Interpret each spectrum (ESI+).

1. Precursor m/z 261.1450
intense, over 40%: 84.0446 [C4H6NO+] / 86.0966 [C5H12N+] / 132.1021 [C6H14NO2+] / 197.1286 [C10H17N2O2+] / 243.1343 [C11H19N2O4+]. moderate, 10 to 40%: 101.0711 [C4H9N2O+] / 102.0551 [C4H8NO2+] / 129.0660 [C5H9N2O2+]. faint, up to 10%: 87.1000 / 133.1054 / 141.0660 [C6H9N2O2+] / 198.1321 / 225.1237 [C11H17N2O3+] / 244.1378.
What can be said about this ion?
Ion C11H21N2O5+, likely [M+H]+ of C11H20N2O5; structure open. Likely class: Carboxylic acids and derivatives. Estimated probability 0.99. Retention 0.7 min.
Candidates for C11H20N2O5 [M+H]+, with the chance of each: glutamylisoleucine, CCC(C)C(NC(=O)C(N)CCC(=O)O)C(=O)O 0.43; Glu-Leu, CC(C)CC(NC(=O)C(N)CCC(=O)O)C(=O)O 0.03; gamma-Glu-Ile, CCC(C)C(NC(=O)CCC(N)C(=O)O)C(=O)O 0.03; something else 0.51

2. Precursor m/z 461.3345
intense, over 40%: 72.0812 [C4H10N+] / 231.1706 [C11H23N2O3+]. moderate, 10 to 40%: 86.0966 [C5H12N+]. faint, up to 10%: 55.0548 [C4H7+] / 73.0845 / 116.0708 [C5H10NO2+] / 132.1022 [C6H14NO2+] / 229.1549 [C11H21N2O3+] / 230.1591 / 232.1742.
Best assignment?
The ion is C22H45N4O6+. Likely class: Carboxylic acids and derivatives. Estimated probability 0.98. Retention 1.1 min.

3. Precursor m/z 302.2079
intense, over 40%: 72.0812 [C4H10N+] / 86.0967 [C5H12N+] / 185.1651 [C10H21N2O+]. moderate, 10 to 40%: 84.0811 [C5H10N+] / 85.0287 [C4H5O2+] / 116.0709 [C5H10NO2+] / 132.0658 [C5H10NO3+] / 143.1182 [C7H15N2O+] / 188.0708 / 213.1601 [C11H21N2O2+]. faint, up to 10%: 127.0504 [C5H7N2O2+] / 129.1024 [C6H13N2O+] / 130.0865 [C6H12NO2+] / 132.1022 [C6H14NO2+].
What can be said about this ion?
Ion C14H28N3O4+, likely [M+H]+ of C14H27N3O4; structure open. Likely class: Polypeptides. Estimated probability 0.95. Retention 0.7 min.
Candidates for C14H27N3O4 [M+H]+, with the chance of each: Ile-Val-Ala, CCC(C)C(N)C(=O)NC(C(=O)NC(C)C(=O)O)C(C)C 0.06; Val-Ile-Ala, CCC(C)C(NC(=O)C(N)C(C)C)C(=O)NC(C)C(=O)O 0.04; something else 0.90

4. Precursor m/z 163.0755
intense, over 40%: 105.0337 [C7H5O+]. moderate, 10 to 40%: 122.0272 / 134.0602 / 163.0757 [precursor]. faint, up to 10%: 57.0704 / 72.0811 / 76.0219 / 76.0396 / 78.0438 / 84.9599 / 85.0286 [C4H5O2+] / 85.0650 / 106.0369 / 116.0708.
Identity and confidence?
Ion C10H11O2+, likely [M+H]+ of C10H10O2; structure open. Estimated probability 0.98. Retention 1.1 min.
Candidates, with the chance of each: CC(C)C(=O)c1ccc(O)c(O)c1 as [M+H-H2O]+ 0.17; Allyl benzoate, C=CCOC(=O)c1ccccc1 as [M+H]+ 0.08; Benzoylacetone, CC(=O)CC(=O)c1ccccc1 as [M+H]+ 0.06; something else 0.69

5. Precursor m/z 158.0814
intense, over 40%: 100.0758 [C5H10NO+]. moderate, 10 to 40%: 70.0655 [C4H8N+] / 98.0602 [C5H8NO+] / 112.0758 [C6H10NO+] / 140.0707 [C7H10NO2+] / 158.0813 [precursor]. faint, up to 10%: 84.0446 / 116.0707 [C5H10NO2+].
What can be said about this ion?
The ion is C7H12NO3+. Estimated probability 1.00. Retention 0.5 min.

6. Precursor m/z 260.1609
intense, over 40%: 86.0966 [C5H12N+] / 101.0711 [C4H9N2O+] / 132.1021 [C6H14NO2+] / 242.1502 [C11H20N3O3+]. moderate, 10 to 40%: 72.0812 [C4H10N+] / 83.0606 [C4H7N2+] / 84.0446 [C4H6NO+] / 84.0810 [C5H10N+] / 129.0660 [C5H9N2O2+] / 143.1183 [C7H15N2O+] / 183.1132 [C9H15N2O2+] / 189.1234 [C8H17N2O3+] / 197.1288 [C10H17N2O2+] / 243.1343 [C11H19N2O4+].
Best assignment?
Ion C11H22N3O4+, likely [M+H]+ of C11H21N3O4; structure open. Estimated probability 0.95. Retention 0.8 min.
Candidates for C11H21N3O4 [M+H]+, with the chance of each: Ala-Gly-Ile, CCC(C)C(NC(=O)CNC(=O)C(C)N)C(=O)O 0.11; Ala-Gly-Leu, CC(C)CC(NC(=O)CNC(=O)C(C)N)C(=O)O 0.03; something else 0.86

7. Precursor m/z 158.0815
intense, over 40%: 83.0494 [C5H7O+]. moderate, 10 to 40%: 55.0548 [C4H7+] / 57.0704 [C4H9+] / 72.0811 [C4H10N+] / 106.9921 / 113.9639 / 128.9510 / 140.0708 [C7H10NO2+] / 158.0815 [precursor]. faint, up to 10%: 55.9350 / 93.0700 / 98.0602 [C5H8NO+] / 125.0027 / 131.9745.
Best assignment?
The ion is C7H12NO3+. Possibly formed in the source. Estimated probability 0.99. Retention 1.0 min.

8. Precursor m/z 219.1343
intense, over 40%: 60.0449 [C2H6NO+] / 86.0966 [C5H12N+] / 132.1021 [C6H14NO2+] / 173.1286 [C8H17N2O2+]. moderate, 10 to 40%: 90.0550 [C3H8NO2+] / 219.1342 [precursor]. faint, up to 10%: 87.0554 [C3H7N2O+] / 128.1071 [C7H14NO+] / 133.1053 / 174.1319 / 175.0867 / 201.1234 [C9H17N2O3+] / 202.0169 / 202.1075 [C9H16NO4+].
Best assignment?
C9H18N2O4, seen as [M+H]+. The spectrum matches Serylleucine, CC(C)CC(NC(=O)C(N)CO)C(=O)O (MSI level 2). Stereochemistry is not determined. Class: Organic acids and derivatives / Carboxylic acids and derivatives. Retention 0.5 min.

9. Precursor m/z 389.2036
intense, over 40%: 84.0446 [C4H6NO+] / 86.0966 [C5H12N+] / 132.1021 [C6H14NO2+] / 212.1032 [C9H14N3O3+]. moderate, 10 to 40%: 72.0811 [C4H10N+] / 83.0606 [C4H7N2+] / 129.0661 [C5H9N2O2+] / 149.0236 [C8H5O3+] / 188.0707 [C11H10NO2+] / 195.0768 [C9H11N2O3+] / 240.0982 [C10H14N3O4+] / 241.0824 [C10H13N2O5+] / 258.1089 [C10H16N3O5+] / 371.1931 [C16H27N4O6+].
Which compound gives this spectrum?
Ion C16H29N4O7+, likely [M+H]+ of C16H28N4O7; structure open. Likely class: Carboxylic acids and derivatives. Estimated probability 0.96. Retention 1.0 min.
Candidates for C16H28N4O7 [M+H]+, with the chance of each: Gln-Glu-Leu, CC(C)CC(NC(=O)C(CCC(=O)O)NC(=O)C(N)CCC(N)=O)C(=O)O 0.34; Gln-Glu-Ile, CCC(C)C(NC(=O)C(CCC(=O)O)NC(=O)C(N)CCC(N)=O)C(=O)O 0.09; Glu-Gln-Leu, CC(C)CC(NC(=O)C(CCC(N)=O)NC(=O)C(N)CCC(=O)O)C(=O)O 0.08; something else 0.49

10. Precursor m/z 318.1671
intense, over 40%: 86.0966 [C5H12N+] / 141.0661 [C6H9N2O2+] / 159.0767 [C6H11N2O3+] / 201.1236 [C9H17N2O3+]. moderate, 10 to 40%: 72.0812 [C4H10N+] / 84.0810 [C5H10N+] / 102.0551 [C4H8NO2+] / 116.0708 [C5H10NO2+] / 129.1024 [C6H13N2O+] / 132.1022 [C6H14NO2+] / 186.0875 [C7H12N3O3+] / 187.0715 [C7H11N2O4+] / 211.0869 / 301.1188.
Which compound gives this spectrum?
Ion C13H24N3O6+, likely [M+H]+ of C13H23N3O6; structure open. Estimated probability 0.96. Retention 0.8 min.

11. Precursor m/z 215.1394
intense, over 40%: 72.0811 [C4H10N+ valine immonium] / 116.0708 [C5H10NO2+ (*N1CCCC1C(=O)O)]. moderate, 10 to 40%: 70.0655 [C4H8N+ pyrrolinium (proline/pyrrolidine immonium)] / 215.1394 [precursor]. faint, up to 10%: 86.0966 [C5H12N+] / 117.0741.
Which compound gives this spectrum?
C10H18N2O3, seen as [M+H]+. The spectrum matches Valylproline, CC(C)C(N)C(=O)N1CCCC1C(=O)O (MSI level 2). No standard was run, so an isomer is possible. Class: Organic acids and derivatives > Carboxylic acids and derivatives. Retention 0.6 min.

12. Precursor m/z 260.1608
intense, over 40%: 83.0606 [C4H7N2+] / 86.0966 [C5H12N+] / 197.1286 [C10H17N2O2+] / 242.1501 [C11H20N3O3+]. moderate, 10 to 40%: 84.0446 [C4H6NO+] / 84.0810 [C5H10N+] / 129.0660 [C5H9N2O2+] / 132.1021 [C6H14NO2+] / 143.1181 [C7H15N2O+] / 156.1021 [C8H14NO2+] / 196.1445 [C10H18N3O+] / 243.1343 [C11H19N2O4+] / 243.1534. faint, up to 10%: 198.1320.
What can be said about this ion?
Ion C11H22N3O4+, likely [M+H]+ of C11H21N3O4; structure open. Likely class: Carboxylic acids and derivatives. Estimated probability 0.99. Retention 0.5 min.
Candidates for C11H21N3O4 [M+H]+, with the chance of each: Gln-Ile, CCC(C)C(NC(=O)C(N)CCC(N)=O)C(=O)O 0.10; Gln-Leu, CC(C)CC(NC(=O)C(N)CCC(N)=O)C(=O)O 0.06; something else 0.84

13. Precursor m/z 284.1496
intense, over 40%: 105.0700 [C8H9+] / 126.0915 [C7H12NO+] / 134.0966 [C9H12N+] / 266.1390 [C14H20NO4+]. moderate, 10 to 40%: 70.0655 [C4H8N+] / 110.0714 / 188.0708 [C11H10NO2+] / 205.0474 / 239.1756 / 248.1284 [C14H18NO3+] / 267.1430 / 284.1491 [precursor]. faint, up to 10%: 84.0810 [C5H10N+] / 212.1182.
Best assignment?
Ion C14H22NO5+, likely [M+H]+ of C14H21NO5; structure open. Estimated probability 0.94. Retention 0.9 min.

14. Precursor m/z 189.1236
intense, over 40%: 86.0966 [C5H12N+] / 132.1021 [C6H14NO2+] / 143.1181 [C7H15N2O+]. moderate, 10 to 40%: 75.0556 [C2H7N2O+] / 100.0758 [C5H10NO+]. faint, up to 10%: 69.0703 [C5H9+] / 71.0495 [C4H7O+] / 87.0999 / 133.1054 / 144.1214.
What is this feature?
Ion C8H17N2O3+, likely [M+H]+ of C8H16N2O3; structure open. Likely class: Carboxylic acids and derivatives. Estimated probability 0.97. Retention 0.5 min.
Candidates for C8H16N2O3 [M+H]+, with the chance of each: Gly-Ile, CCC(C)C(NC(=O)CN)C(=O)O 0.17; Gly-Leu, CC(C)CC(NC(=O)CN)C(=O)O 0.09; something else 0.74

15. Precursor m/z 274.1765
intense, over 40%: 72.0811 [C4H10N+] / 129.1024 [C6H13N2O+]. moderate, 10 to 40%: 84.0810 [C5H10N+] / 118.0864 [C5H12NO2+] / 157.0974 [C7H13N2O2+]. faint, up to 10%: 86.0966 [C5H12N+] / 107.0493 [C7H7O+] / 126.0221 / 130.1058 / 130.1228 / 144.0657 [C6H10NO3+] / 161.0921 [C6H13N2O3+].
Best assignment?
Ion C12H24N3O4+, likely [M+H]+ of C12H23N3O4; structure open. Estimated probability 0.98. Retention 0.8 min.
Candidates for C12H23N3O4 [M+H]+, with the chance of each: Gly-Val-Val, CC(C)C(NC(=O)C(NC(=O)CN)C(C)C)C(=O)O 0.45; Val-Gly-Val, CC(C)C(N)C(=O)NCC(=O)NC(C(=O)O)C(C)C 0.05; something else 0.50

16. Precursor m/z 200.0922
intense, over 40%: 85.0650 [C5H9O+] / 99.0442 [C5H7O2+] / 137.0598 [C8H9O2+] / 137.0964 / 140.1438 / 141.0120 / 154.0865 [C8H12NO2+] / 165.0549 [C9H9O3+] / 165.0913. moderate, 10 to 40%: 72.0812 [C4H10N+] / 81.0702 [C6H9+] / 123.0807 [C8H11O+] / 131.9745 / 155.1068.
Which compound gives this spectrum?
The ion is C9H14NO4+. Estimated probability 0.98. Retention 1.1 min.

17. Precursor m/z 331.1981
intense, over 40%: 86.0966 [C5H12N+] / 90.0551 [C3H8NO2+] / 149.0600 [C9H9O2+] / 196.1446 [C10H18N3O+] / 197.1286 [C10H17N2O2+]. moderate, 10 to 40%: 70.0655 [C4H8N+] / 83.0606 [C4H7N2+] / 84.0446 [C4H6NO+] / 129.0660 [C5H9N2O2+] / 214.1552 [C10H20N3O2+] / 215.1394 [C10H19N2O3+] / 224.1397 [C11H18N3O2+] / 225.1237 [C11H17N2O3+] / 313.1874 [C14H25N4O4+].
What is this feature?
Ion C14H27N4O5+, likely [M+H]+ of C14H26N4O5; structure open. Estimated probability 0.96. Retention 0.6 min.
Candidates for C14H26N4O5 [M+H]+, with the chance of each: Gln-Leu-Ala, CC(C)CC(NC(=O)C(N)CCC(N)=O)C(=O)NC(C)C(=O)O 0.23; Gln-Ile-Ala, CCC(C)C(NC(=O)C(N)CCC(N)=O)C(=O)NC(C)C(=O)O 0.03; something else 0.74

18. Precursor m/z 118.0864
intense, over 40%: 55.0548 [C4H7+] / 101.0598 [C5H9O2+]. moderate, 10 to 40%: 56.0500 [C3H6N+] / 72.0811 [C4H10N+] / 83.0494 [C5H7O+] / 100.0758 [C5H10NO+] / 118.0863 [precursor]. faint, up to 10%: 59.0497 [C3H7O+] / 82.0654 [C5H8N+] / 102.0631.
Best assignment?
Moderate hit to 5-aminopentanoate, NCCCCC(=O)O; C5H11NO2 as [M+H]+. The formula is firmer than the structure. The spectrum does not separate it from 3-Amino-2,2-dimethylpropanoic acid (CC(C)(CN)C(=O)O). Class: Organic acids and derivatives > Carboxylic acids and derivatives. Retention 0.3 min.

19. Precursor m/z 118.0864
intense, over 40%: 118.0864 [precursor]. moderate, 10 to 40%: 55.0548 [C4H7+] / 101.0599 [C5H9O2+]. faint, up to 10%: 56.0501 [C3H6N+] / 58.0657 [C3H8N+] / 59.0497 [C3H7O+] / 59.0735 / 72.0812 [C4H10N+] / 82.0654 [C5H8N+] / 83.0494 [C5H7O+] / 100.0758 [C5H10NO+] / 102.0633.
Identity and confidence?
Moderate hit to 5-aminopentanoate, NCCCCC(=O)O; C5H11NO2 as [M+H]+. The formula is firmer than the structure. Could also be 3-Amino-2,2-dimethylpropanoic acid (CC(C)(CN)C(=O)O). Compound class: Organic acids and derivatives > Carboxylic acids and derivatives. Retention 0.6 min.

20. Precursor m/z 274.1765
intense, over 40%: 86.0966 [C5H12N+] / 115.0868 [C5H11N2O+] / 132.1021 [C6H14NO2+] / 143.0818 [C6H11N2O2+]. moderate, 10 to 40%: 72.0812 [C4H10N+] / 120.0810 [C8H10N+] / 203.1393 [C9H19N2O3+]. faint, up to 10%: 70.0656 [C4H8N+] / 84.0810 [C5H10N+] / 116.0708 [C5H10NO2+] / 116.0901 / 129.1024 [C6H13N2O+] / 137.0599 [C8H9O2+] / 170.1177 [C9H16NO2+].
Best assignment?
Ion C12H24N3O4+, likely [M+H]+ of C12H23N3O4; structure open. Estimated probability 0.98. Retention 1.0 min.

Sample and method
Organism or sample type: Mus musculus
Acquired on: Q Exactive
Sample: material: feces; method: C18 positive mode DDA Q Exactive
Project: Maternal Infant Mouse Antibiotics
